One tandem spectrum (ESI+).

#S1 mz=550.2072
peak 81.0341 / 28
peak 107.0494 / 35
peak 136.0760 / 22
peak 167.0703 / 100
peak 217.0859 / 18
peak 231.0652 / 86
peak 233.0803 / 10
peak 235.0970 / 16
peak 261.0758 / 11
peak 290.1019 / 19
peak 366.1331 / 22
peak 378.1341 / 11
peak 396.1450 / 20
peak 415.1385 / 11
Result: The ion is C30H32NO9+. This ion alone may not settle the call. Estimated probability 0.94. Observed at 284 s.
Assigned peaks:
  m/z 415.1385 C22H23O8+
  m/z 396.1450 C22H22NO6+
  m/z 378.1341 C22H20NO5+
  m/z 366.1331 C21H20NO5+
  m/z 290.1019 C15H16NO5+
  m/z 261.0758 C14H13O5+
  m/z 235.0970 C13H15O4+
  m/z 233.0803 C13H13O4+
  m/z 231.0652 C13H11O4+
  m/z 217.0859 C13H13O3+
  m/z 167.0703 C9H11O3+
  m/z 136.0760 C8H10NO+
  m/z 107.0494 C7H7O+
  m/z 81.0341 C5H5O+

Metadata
Source: Capsicum annuum
MS platform: Orbitrap Fusion
Setting: botanical garden, adult live plants
Material: leaf
Dataset: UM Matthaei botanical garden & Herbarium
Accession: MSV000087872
